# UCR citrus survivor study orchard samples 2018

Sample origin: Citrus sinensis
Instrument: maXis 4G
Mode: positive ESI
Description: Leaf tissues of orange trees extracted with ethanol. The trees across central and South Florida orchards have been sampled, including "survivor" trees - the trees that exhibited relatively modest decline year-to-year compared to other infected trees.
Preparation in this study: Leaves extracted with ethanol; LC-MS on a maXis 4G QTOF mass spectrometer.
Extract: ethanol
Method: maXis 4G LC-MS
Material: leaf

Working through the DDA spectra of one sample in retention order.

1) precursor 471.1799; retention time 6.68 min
- Strong: 189.0542 [C11H9O3+], 471.1804 [C29H27O6+ precursor], 175.0383 [C10H7O3+], 203.0694 [C12H11O3+], 297.1476 [C19H21O3+]
- Medium: 131.0483 [C9H7O+], 269.1187, 283.1313 [C18H19O3+], 255.1014 [C16H15O3+], 190.0579, 349.0693 [C20H13O6+], 215.0709, 241.0865 [C15H13O3+]
- Weak: 363.0867 [C21H15O6+], 204.0716, 298.1531, 213.0561, 217.0863 [C13H13O3+]
-> C29H27O6+; most likely C29H26O6 as [M+H]+. No structure assigned. Likely class: Coumarins and derivatives. Confidence 0.93.

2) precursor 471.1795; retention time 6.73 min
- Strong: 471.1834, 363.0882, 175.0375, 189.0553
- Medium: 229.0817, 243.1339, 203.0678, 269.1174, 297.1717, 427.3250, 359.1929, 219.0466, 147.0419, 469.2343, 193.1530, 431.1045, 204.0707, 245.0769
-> Not annotated.

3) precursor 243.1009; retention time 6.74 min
- Strong: 243.1021 [C15H15O3+ precursor], 189.0533 [C11H9O3+ (loss of C4H6)], 131.0477 [C9H7O+]
- Medium: 201.0545 [C12H9O3+ (loss of C3H6)], 175.0402, 159.0431 [C10H7O2+ (loss of C5H8O)], 173.0609
- Weak: 190.0537, 128.0620 [C10H8+•], 187.0374 [C11H7O3+ (loss of C4H8)], 129.0712, 153.0668, 199.0325, 143.0571, 197.0586 [C13H9O2+ (loss of C2H6O)], 228.0815, 161.1378, 205.0518
-> The ion is C15H15O3+. Likely class: Coumarins and derivatives. Confidence 1.00.

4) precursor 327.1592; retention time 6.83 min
- Strong: 327.1592 [C20H23O4+ precursor], 239.0697 [C15H11O3+ (loss of C5H12O)]
- Medium: 271.0948 [C16H15O4+ (loss of C4H8)], 285.1121 [C17H17O4+ (loss of C3H6)], 297.1106 [C18H17O4+ (loss of C2H6)], 255.0642 [C15H11O4+ (loss of C5H12)], 325.1267
- Weak: 211.0760, 241.0471, 229.0504, 242.0540, 253.0850 [C16H13O3+ (loss of C4H10O)], 259.0958 [C15H15O4+ (loss of C5H8)], 217.0468, 183.0790 [C13H11O+], 270.0730, 240.0704, 243.1006 [C15H15O3+ (loss of C5H8O)]
-> C20H23O4+; most likely C20H22O4 as [M+H]+. No structure assigned. Confidence 0.97.
Ranked candidates for C20H22O4 [M+H]+: Dentatin, C=CC(C)(C)c1c2c(c(OC)c3ccc(=O)oc13)C=CC(C)(C)O2: 0.29; C=CC(C)(C)c1c(OC)c2c(c3ccc(=O)oc13)OC(C)(C)C=C2: 0.17; not listed: 0.54

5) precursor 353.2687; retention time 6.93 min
- Strong: 261.2214 [C18H29O+ (loss of C3H8O3)], 353.2669 [C21H37O4+ precursor]
- Medium: 243.2105 [C18H27+], 121.1001 [C9H13+], 262.2246, 109.1006 [C8H13+], 95.0852 [C7H11+], 187.1503, 149.1306, 135.1160 [C10H15+], 337.0907, 173.1302, 349.0608, 81.0698 [C6H9+], 163.1483 [C12H19+]
- Weak: 91.0539 [C7H7+], 131.0839, 107.0866
-> The ion is C21H37O4+. Likely class: Fatty Acyls. Confidence 1.00.

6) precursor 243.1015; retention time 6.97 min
- Strong: 243.1022 [C15H15O3+ precursor], 189.0548 [C11H9O3+ (loss of C4H6)]
- Medium: 201.0555, 187.0391 [C11H7O3+ (loss of C4H8)], 175.0384 [C10H7O3+ (loss of C5H8)], 213.0529 [C13H9O3+ (loss of C2H6)], 131.0477, 143.0481 [C10H7O+], 190.0554
- Weak: 159.0429 [C10H7O2+ (loss of C5H8O)], 145.0640 [C10H9O+ (loss of C5H6O2)], 103.0535 [C8H7+], 211.0888, 132.0482, 211.0755 [C14H11O2+ (loss of CH4O)], 157.1024, 188.0738, 177.0579
-> The ion is C15H15O3+. Likely class: Coumarins and derivatives. Confidence 1.00.

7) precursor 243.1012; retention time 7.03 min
- Strong: 243.1024 [C15H15O3+ precursor], 189.0535 [C11H9O3+ (loss of C4H6)], 131.0470
- Medium: 173.0585 [C11H9O2+ (loss of C4H6O)], 201.0517, 159.0436 [C10H7O2+ (loss of C5H8O)], 187.0392 [C11H7O3+ (loss of C4H8)]
- Weak: 227.0683 [C14H11O3+ (loss of CH4)], 213.0545 [C13H9O3+ (loss of C2H6)], 211.0751 [C14H11O2+ (loss of CH4O)], 128.0592, 177.0542 [C10H9O3+ (loss of C5H6)], 229.0493, 157.0632, 200.0776, 186.0648, 175.0390 [C10H7O3+ (loss of C5H8)], 178.0609 [C10H10O3+•]
-> The ion is C15H15O3+. Likely class: Coumarins and derivatives. Confidence 1.00.

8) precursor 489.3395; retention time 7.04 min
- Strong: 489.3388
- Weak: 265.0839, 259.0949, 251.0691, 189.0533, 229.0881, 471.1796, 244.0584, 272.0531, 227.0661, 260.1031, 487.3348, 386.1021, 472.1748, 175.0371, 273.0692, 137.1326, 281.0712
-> Not annotated.

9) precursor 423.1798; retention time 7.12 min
- Strong: 219.0649 [C12H11O4+], 423.1814 [C25H27O6+ precursor], 405.1681 [C25H25O5+ (loss of H2O)]
- Medium: 263.2390, 177.0153, 220.0719 [C12H12O4+•], 245.2197
- Weak: 273.0610, 421.0941, 283.1881, 331.2094, 89.0599, 421.2652, 369.6640, 109.1018, 371.1283 [C24H19O4+ (loss of CH8O2)], 380.2077, 318.1255
-> The ion is C25H27O6+. Confidence 0.93.
Ranked candidates for C25H26O6 [M+H]+: CC(C)=CCC1C(=O)c2c(O)cc3c(c2OC1c1ccc(O)cc1O)C=CC(C)(C)O3: 0.14; not listed: 0.86

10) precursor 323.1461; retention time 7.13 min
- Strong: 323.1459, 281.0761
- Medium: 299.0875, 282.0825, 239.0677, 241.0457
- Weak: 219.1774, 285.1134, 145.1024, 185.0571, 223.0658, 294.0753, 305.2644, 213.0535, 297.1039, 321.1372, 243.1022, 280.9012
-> No annotation.

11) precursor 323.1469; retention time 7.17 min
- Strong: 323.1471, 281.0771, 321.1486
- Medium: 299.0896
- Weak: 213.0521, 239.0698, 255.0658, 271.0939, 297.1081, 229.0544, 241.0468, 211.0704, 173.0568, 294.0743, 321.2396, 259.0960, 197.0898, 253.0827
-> Not annotated.

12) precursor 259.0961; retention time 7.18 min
- Strong: 259.0960 [C15H15O4+ precursor]
- Medium: 229.0483 [C13H9O4+ (loss of C2H6)]
- Weak: 227.0699 [C14H11O3+ (loss of CH4O)], 205.0492 [C11H9O4+ (loss of C4H6)], 217.0487 [C12H9O4+ (loss of C3H6)], 201.0538 [C12H9O3+ (loss of C3H6O)], 189.0542 [C11H9O3+ (loss of C4H6O)], 244.0704, 230.0521, 213.0524, 228.0728, 231.0634 [C13H11O4+ (loss of C2H4)], 243.0625, 217.0873, 218.0510, 203.0279, 161.0584 [C10H9O2+ (loss of C5H6O2)], 226.0585
-> The ion is C15H15O4+. Likely class: Coumarins and derivatives. Confidence 1.00.
